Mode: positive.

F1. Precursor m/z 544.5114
> 56.050, 4 [C3H6N+]
> 67.055, 5 [C5H7+]
> 204.789, 4
> 252.269, 8 [C17H34N+]
> 253.272, 4
> 262.253, 10 [C18H32N+]
> 264.269, 100 [C18H34N+]
> 265.272, 17
> 282.280, 17 [C18H36NO+]
> 544.512, 5 [C36H66NO2+ precursor]
Annotation?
Fragments are those of a ceramide. Mass fits Cer 18:1;O2/18:2, C36H67NO3, as [M+H-H2O]+. Double-bond positions are not determined. Elutes at 453 s.

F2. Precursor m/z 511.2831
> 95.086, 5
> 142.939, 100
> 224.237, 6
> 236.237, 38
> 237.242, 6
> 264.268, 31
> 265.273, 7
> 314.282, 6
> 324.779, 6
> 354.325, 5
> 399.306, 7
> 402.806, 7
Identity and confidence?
Unknown. Elutes at 455 s.

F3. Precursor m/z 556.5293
> 55.055, 14 [C4H7+]
> 57.070, 18 [C4H9+]
> 60.045, 59 [C2H6NO+]
> 67.055, 20 [C5H7+]
> 69.070, 28 [C5H9+]
> 70.065, 16 [C4H8N+]
> 71.086, 8 [C5H11+]
> 81.070, 41 [C6H9+]
> 83.086, 32 [C6H11+]
> 95.086, 38 [C7H11+]
> 97.101, 27 [C7H13+]
> 109.101, 36 [C8H13+]
> 111.081, 5 [C7H11O+]
> 111.117, 7 [C8H15+]
> 123.117, 14 [C9H15+]
> 135.117, 6 [C10H15+]
> 240.268, 9 [C16H34N+]
> 252.268, 25 [C17H34N+]
> 253.272, 8
> 254.248, 11 [C16H32NO+]
> 254.285, 10 [C17H36N+]
> 266.284, 55 [C18H36N+]
> 267.288, 9
> 268.264, 9 [C17H34NO+]
> 270.279, 37 [C17H36NO+]
> 271.283, 8
> 284.295, 69 [C18H38NO+]
> 285.299, 11
> 288.291, 7 [C17H38NO2+]
> 302.306, 12 [C18H40NO2+]
> 326.306, 10 [C20H40NO2+]
> 520.511, 21 [C34H66NO2+ (loss of 2 H2O)]
> 521.515, 8
> 538.521, 100 [C34H68NO3+ (loss of H2O)]
> 539.525, 37
> 556.531, 9 [C34H70NO4+ precursor]
What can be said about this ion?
Likely formula C34H69NO4 ([M+H]+, ion C34H70NO4+). Likely class: Sphingolipids. Elutes at 458 s.

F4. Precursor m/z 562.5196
> 82.065, 4 [C5H8N+]
> 252.269, 8 [C17H34N+]
> 262.253, 10 [C18H32N+]
> 264.269, 100 [C18H34N+]
> 265.272, 17
> 282.279, 10 [C18H36NO+]
What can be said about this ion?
ceramide; Cer 18:1;O2/18:2; C36H67NO3; [M+H]+. Double-bond positions are not determined. Elutes at 461 s.

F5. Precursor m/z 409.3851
> 55.055, 10 [C4H7+]
> 57.070, 12 [C4H9+]
> 67.055, 12 [C5H7+]
> 69.070, 29 [C5H9+]
> 81.070, 47 [C6H9+]
> 83.086, 46 [C6H11+]
> 91.891, 13
> 93.070, 23 [C7H9+]
> 95.086, 100 [C7H11+]
> 97.101, 16 [C7H13+]
> 105.070, 12 [C8H9+]
> 107.086, 28 [C8H11+]
> 109.101, 92 [C8H13+]
> 111.117, 11 [C8H15+]
> 119.086, 18 [C9H11+]
> 121.101, 49 [C9H13+]
> 123.117, 32 [C9H15+]
> 133.102, 16 [C10H13+]
> 135.117, 62 [C10H15+]
> 137.133, 19 [C10H17+]
> 147.117, 33 [C11H15+]
> 149.133, 73 [C11H17+]
> 161.133, 31 [C12H17+]
> 163.148, 16 [C12H19+]
> 175.149, 24 [C13H19+]
> 177.164, 14 [C13H21+]
> 189.164, 19 [C14H21+]
> 191.180, 48 [C14H23+]
> 192.183, 11
> 203.180, 36 [C15H23+]
> 205.196, 25 [C15H25+]
> 217.195, 21 [C16H25+]
> 259.243, 12 [C19H31+]
> 287.273, 10 [C21H35+]
> 369.352, 41 [C27H45+ (loss of C3H4)]
> 409.384, 20 [C30H49+ precursor]
What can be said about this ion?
Composition C30H49+; not identified further. Elutes at 464 s.

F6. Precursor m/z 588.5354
> 67.055, 5 [C5H7+]
> 81.070, 7 [C6H9+]
> 95.086, 5 [C7H11+]
> 136.183, 4
> 252.269, 13 [C17H34N+]
> 264.269, 100 [C18H34N+]
> 265.272, 18
> 282.280, 14 [C18H36NO+]
> 301.156, 6
What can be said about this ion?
Likely formula C38H69NO3 ([M+H]+, ion C38H70NO3+). Likely class: Sphingolipids. Elutes at 465 s.

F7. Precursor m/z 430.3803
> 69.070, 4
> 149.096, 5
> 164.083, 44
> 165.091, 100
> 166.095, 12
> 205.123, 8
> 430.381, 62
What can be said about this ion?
Unknown. Elutes at 466 s.

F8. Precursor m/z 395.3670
> 57.070, 18 [C4H9+]
> 69.070, 61 [C5H9+]
> 71.086, 14 [C5H11+]
> 81.070, 69 [C6H9+]
> 83.086, 30 [C6H11+]
> 93.070, 23 [C7H9+]
> 95.086, 75 [C7H11+]
> 97.101, 30 [C7H13+]
> 105.070, 15 [C8H9+]
> 107.086, 47 [C8H11+]
> 109.101, 65 [C8H13+]
> 111.117, 15 [C8H15+]
> 119.086, 19 [C9H11+]
> 121.101, 38 [C9H13+]
> 123.117, 44 [C9H15+]
> 133.102, 20 [C10H13+]
> 135.117, 63 [C10H15+]
> 137.133, 23 [C10H17+]
> 145.101, 23 [C11H13+]
> 147.117, 69 [C11H15+]
> 149.133, 54 [C11H17+]
> 159.117, 52 [C12H15+]
> 161.133, 63 [C12H17+]
> 163.148, 23 [C12H19+]
> 173.133, 26 [C13H17+]
> 175.148, 28 [C13H19+]
> 177.164, 15 [C13H21+]
> 187.149, 22 [C14H19+]
> 189.164, 24 [C14H21+]
> 191.180, 15 [C14H23+]
> 201.164, 18 [C15H21+]
> 203.180, 27 [C15H23+]
> 215.180, 15 [C16H23+]
> 255.211, 18 [C19H27+]
> 297.257, 19 [C22H33+ (loss of C7H14)]
> 395.368, 100 [C29H47+ precursor]
What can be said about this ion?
Composition C29H47+; not identified further. Likely class: Steroids and steroid derivatives. Elutes at 467 s.

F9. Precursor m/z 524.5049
> 81.070, 5 [C6H9+]
> 82.065, 4 [C5H8N+]
> 238.253, 7 [C16H32N+]
> 250.253, 100 [C17H32N+]
> 251.257, 21
> 264.269, 61 [C18H34N+]
> 265.272, 8
> 268.264, 11 [C17H34NO+]
> 282.280, 6 [C18H36NO+]
What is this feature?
Lipid: Cer 33:1;O2 (C33H65NO3, [M+H]+). Elutes at 468 s.

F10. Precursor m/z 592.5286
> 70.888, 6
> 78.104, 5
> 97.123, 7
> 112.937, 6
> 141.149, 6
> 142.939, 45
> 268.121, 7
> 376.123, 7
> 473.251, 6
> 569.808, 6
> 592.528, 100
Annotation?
Unassigned. Elutes at 471 s.

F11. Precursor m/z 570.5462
> 55.055, 12 [C4H7+]
> 57.071, 14 [C4H9+]
> 60.045, 54 [C2H6NO+]
> 67.055, 24 [C5H7+]
> 69.070, 21 [C5H9+]
> 70.066, 14 [C4H8N+]
> 71.086, 8 [C5H11+]
> 81.070, 43 [C6H9+]
> 83.086, 24 [C6H11+]
> 93.070, 4 [C7H9+]
> 95.086, 37 [C7H11+]
> 97.101, 23 [C7H13+]
> 109.101, 21 [C8H13+]
> 111.117, 9 [C8H15+]
> 123.117, 10 [C9H15+]
> 149.133, 8 [C11H17+]
> 254.285, 19 [C17H36N+]
> 266.284, 66 [C18H36N+]
> 267.289, 12
> 268.264, 14 [C17H34NO+]
> 284.295, 95 [C18H38NO+]
> 285.299, 14
> 298.311, 6 [C19H40NO+]
> 302.306, 13 [C18H40NO2+]
> 308.296, 6 [C20H38NO+]
> 326.306, 7 [C20H40NO2+]
> 534.527, 17 [C35H68NO2+ (loss of 2 H2O)]
> 535.532, 9
> 552.537, 100 [C35H70NO3+ (loss of H2O)]
> 552.579, 6
> 553.539, 25
> 570.546, 6 [C35H72NO4+ precursor]
Identity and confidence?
Likely formula C35H71NO4 ([M+H]+, ion C35H72NO4+). Likely class: Sphingolipids. Elutes at 481 s.

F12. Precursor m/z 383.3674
> 57.070, 19 [C4H9+]
> 67.055, 11 [C5H7+]
> 69.070, 18 [C5H9+]
> 71.086, 12 [C5H11+]
> 81.070, 54 [C6H9+]
> 83.086, 32 [C6H11+]
> 91.889, 19
> 93.070, 15 [C7H9+]
> 95.086, 59 [C7H11+]
> 97.101, 27 [C7H13+]
> 105.070, 17 [C8H9+]
> 107.086, 29 [C8H11+]
> 109.101, 61 [C8H13+]
> 111.117, 19 [C8H15+]
> 119.086, 14 [C9H11+]
> 121.101, 34 [C9H13+]
> 123.042, 13
> 123.117, 20 [C9H15+]
> 133.102, 24 [C10H13+]
> 135.117, 56 [C10H15+]
> 147.117, 69 [C11H15+]
> 149.133, 34 [C11H17+]
> 159.117, 11 [C12H15+]
> 161.133, 60 [C12H17+]
> 162.136, 15
> 163.148, 26 [C12H19+]
> 175.148, 32 [C13H19+]
> 189.164, 19 [C14H21+]
> 201.165, 11 [C15H21+]
> 203.180, 12 [C15H23+]
> 215.180, 19 [C16H23+]
> 217.195, 11 [C16H25+]
> 243.210, 12 [C18H27+]
> 257.227, 10 [C19H29+]
> 301.289, 35 [C22H37+ (loss of C6H10)]
> 383.368, 100 [C28H47+ precursor]
What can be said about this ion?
Composition C28H47+; not identified further. Likely class: Steroids and steroid derivatives. Elutes at 493 s.
Structure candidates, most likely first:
- Campesterol, CC(C)C(C)CCC(C)C1CCC2C3CC=C4CC(O)CCC4(C)C3CCC12C as [M+H-H2O]+ (26%)
- 6alpha-hydroxycampestanol, CC(C)C(C)CCC(C)C1CCC2C3CC(O)C4CC(O)CCC4(C)C3CCC12C as [M+H-2H2O]+ (4%)
- none of these (70%)

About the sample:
Organism or sample type: Homo sapiens
Mass spectrometer: Q Exactive
Preparation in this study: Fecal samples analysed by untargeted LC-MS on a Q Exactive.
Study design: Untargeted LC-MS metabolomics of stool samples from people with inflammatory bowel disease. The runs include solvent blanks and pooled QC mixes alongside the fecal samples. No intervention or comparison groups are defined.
Clinical group: inflammatory bowel disease
Material: feces
Study: IBD Stool Samples Metabolomics
MassIVE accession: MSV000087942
